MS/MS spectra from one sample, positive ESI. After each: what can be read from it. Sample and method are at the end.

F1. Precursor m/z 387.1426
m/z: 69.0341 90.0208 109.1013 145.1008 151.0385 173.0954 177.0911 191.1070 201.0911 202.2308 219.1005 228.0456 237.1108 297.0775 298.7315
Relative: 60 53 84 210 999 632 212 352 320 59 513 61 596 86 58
ann: [C4H5O+] - [C8H13+] [C11H13+] [C8H7O3+] [C12H13O+] [C11H13O2+] [C12H15O2+ loss of C9H8O5] [C13H13O2+ loss of C8H10O5] - [C13H15O3+ loss of C8H8O4] - [C13H17O4+ loss of C8H6O3] [C17H13O5+ loss of C4H10O2] -
Interpretation: C21H23O7+; most likely C21H22O7 as [M+H]+. No structure assigned. Elutes at 9.1 min.
Chance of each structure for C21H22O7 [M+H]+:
  CC=CC1=CC2=C(CO1)C(OC(=O)c1c(C)cc(O)cc1O)C(C)(O)C(=O)C2 (25%)
  not listed (75%)

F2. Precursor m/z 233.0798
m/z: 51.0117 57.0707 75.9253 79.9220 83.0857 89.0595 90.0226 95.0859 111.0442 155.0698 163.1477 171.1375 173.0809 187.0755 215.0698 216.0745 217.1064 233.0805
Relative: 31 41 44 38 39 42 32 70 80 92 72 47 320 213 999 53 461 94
ann: - - - - - - - - [C6H7O2+ loss of C7H6O2] - - - - [C12H11O2+ loss of CH2O2] [C13H11O3+ loss of H2O] - - [precursor]
Interpretation: C13H13O4+; most likely C13H12O4 as [M+H]+. No structure assigned. Elutes at 9.3 min.

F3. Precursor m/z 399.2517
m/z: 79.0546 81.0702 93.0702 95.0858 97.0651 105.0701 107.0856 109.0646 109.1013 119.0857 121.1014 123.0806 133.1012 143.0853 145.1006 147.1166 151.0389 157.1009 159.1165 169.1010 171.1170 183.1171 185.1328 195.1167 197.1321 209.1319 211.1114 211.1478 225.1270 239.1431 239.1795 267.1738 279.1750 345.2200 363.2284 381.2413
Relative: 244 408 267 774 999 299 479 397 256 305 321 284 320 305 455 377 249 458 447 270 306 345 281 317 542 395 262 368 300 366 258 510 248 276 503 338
ann: [C6H7+] [C6H9+] [C7H9+] [C7H11+] [C6H9O+] [C8H9+] [C8H11+] [C7H9O+] [C8H13+] [C9H11+] [C9H13+] [C8H11O+] [C10H13+] [C11H11+] [C11H13+] [C11H15+] [C8H7O3+] [C12H13+] [C12H15+] [C13H13+] [C13H15+] [C14H15+] [C14H17+] [C15H15+] [C15H17+] [C16H17+ loss of C9H18O4] [C15H15O+ loss of C10H20O3] [C16H19+ loss of C9H16O4] [C16H17O+ loss of C9H18O3] [C17H19O+ loss of C8H16O3] [C18H23+ loss of C7H12O4] [C19H23O+ loss of C6H12O3] [C20H23O+ loss of C5H12O3] [C25H29O+ loss of 3 H2O] - [C25H33O3+ loss of H2O]
Interpretation: Ion formula C25H35O4+; adduct and structure open. Elutes at 9.3 min.

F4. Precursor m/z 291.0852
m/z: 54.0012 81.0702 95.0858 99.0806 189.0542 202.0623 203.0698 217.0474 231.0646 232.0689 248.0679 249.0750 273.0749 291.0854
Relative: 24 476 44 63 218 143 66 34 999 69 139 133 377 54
ann: - [C6H9+] [C7H11+ loss of C8H4O6] - [C11H9O3+ loss of C4H6O3] [C12H10O3+•] [C12H11O3+ loss of C3H4O3] - [C13H11O4+ loss of C2H4O2] - [C13H12O5+•] [C13H13O5+ loss of C2H2O] [C15H13O5+ loss of H2O] [precursor]
Interpretation: C15H15O6+; most likely C15H14O6 as [M+H]+. No structure assigned. Elutes at 8.9 min.

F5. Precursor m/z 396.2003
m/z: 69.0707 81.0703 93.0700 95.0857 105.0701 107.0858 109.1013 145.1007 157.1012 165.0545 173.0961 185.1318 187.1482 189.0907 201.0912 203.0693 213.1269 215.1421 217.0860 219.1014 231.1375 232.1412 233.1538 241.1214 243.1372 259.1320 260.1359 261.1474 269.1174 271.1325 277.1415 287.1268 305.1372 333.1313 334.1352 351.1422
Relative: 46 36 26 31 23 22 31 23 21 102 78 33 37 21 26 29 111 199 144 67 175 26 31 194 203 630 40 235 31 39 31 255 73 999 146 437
ann: [C5H9+] - - - - - - - - [C9H9O3+] [C12H13O+] - - - - - [C15H17O+ loss of C5H13NO6] [C15H19O+ loss of C5H11NO6] [C13H13O3+ loss of C7H17NO4] [C13H15O3+ loss of C7H15NO4] [C15H19O2+ loss of C5H11NO5] - - - [C16H19O2+ loss of C4H11NO5] [C16H19O3+ loss of C4H11NO4] - [C16H21O3+ loss of C4H9NO4] - - - [C17H19O4+ loss of C3H11NO3] [C17H21O5+ loss of C3H9NO2] [C18H21O6+ loss of C2H9NO] - [C18H23O7+ loss of C2H7N]
Interpretation: C20H30NO7+; most likely C20H26O7 as [M+NH4]+. No structure assigned. Elutes at 9.4 min.

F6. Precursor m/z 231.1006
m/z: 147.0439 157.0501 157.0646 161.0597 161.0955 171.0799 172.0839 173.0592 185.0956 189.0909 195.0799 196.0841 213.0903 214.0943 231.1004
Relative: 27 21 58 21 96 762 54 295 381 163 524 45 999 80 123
ann: - - [C11H9O+ loss of C3H6O2] - [C11H13O+ loss of C3H2O2] [C12H11O+ loss of C2H4O2] - [C11H9O2+ loss of C3H6O] [C13H13O+ loss of CH2O2] [C12H13O2+ loss of C2H2O] [C14H11O+ loss of 2 H2O] - [C14H13O2+ loss of H2O] - [precursor]
Interpretation: Ion formula C14H15O3+; adduct and structure open. Elutes at 8.8 min.

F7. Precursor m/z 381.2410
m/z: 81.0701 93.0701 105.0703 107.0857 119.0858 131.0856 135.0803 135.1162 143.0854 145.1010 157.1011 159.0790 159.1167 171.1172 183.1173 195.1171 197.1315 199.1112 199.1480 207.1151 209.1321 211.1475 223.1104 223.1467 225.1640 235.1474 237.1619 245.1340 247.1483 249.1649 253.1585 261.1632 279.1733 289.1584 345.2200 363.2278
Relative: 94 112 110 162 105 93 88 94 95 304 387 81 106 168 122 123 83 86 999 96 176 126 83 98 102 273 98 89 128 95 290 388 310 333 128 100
ann: [C6H9+] [C7H9+] [C8H9+] [C8H11+] [C9H11+] [C10H11+] [C9H11O+] [C10H15+] [C11H11+] [C11H13+] [C12H13+] - [C12H15+] [C13H15+] [C14H15+ loss of C11H18O3] [C15H15+ loss of C10H18O3] [C15H17+ loss of C10H16O3] [C14H15O+ loss of C11H18O2] [C15H19+ loss of C10H14O3] - [C16H17+ loss of C9H16O3] [C16H19+ loss of C9H14O3] [C16H15O+ loss of C9H18O2] [C17H19+ loss of C8H14O3] [C17H21+ loss of C8H12O3] [C18H19+ loss of C7H14O3] [C18H21+ loss of C7H12O3] - [C19H19+ loss of C6H14O3] [C19H21+ loss of C6H12O3] [C18H21O+ loss of C7H12O2] [C20H21+ loss of C5H12O3] [C20H23O+ loss of C5H10O2] - [C25H29O+ loss of 2 H2O] -
Interpretation: Ion formula probably C25H33O3+. Elutes at 9.0 min.

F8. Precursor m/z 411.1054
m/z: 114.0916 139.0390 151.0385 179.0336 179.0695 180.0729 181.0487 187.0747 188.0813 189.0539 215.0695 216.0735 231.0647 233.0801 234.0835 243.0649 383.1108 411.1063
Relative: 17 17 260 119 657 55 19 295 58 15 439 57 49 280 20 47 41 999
ann: - - [C8H7O3+] [C9H7O4+] [C10H11O3+] - - [C12H11O2+] - - [C13H11O3+ loss of C9H8O5] - [C13H11O4+ loss of C9H8O4] [C13H13O4+ loss of C9H6O4] - [C14H11O4+ loss of C8H8O4] [C21H19O7+ loss of CO] [precursor]
Interpretation: Ion formula C22H19O8+; adduct and structure open. Elutes at 9.0 min.

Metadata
Listed for the study as a whole: Bacteria, Fungi
Instrument: Q Exactive Plus
Run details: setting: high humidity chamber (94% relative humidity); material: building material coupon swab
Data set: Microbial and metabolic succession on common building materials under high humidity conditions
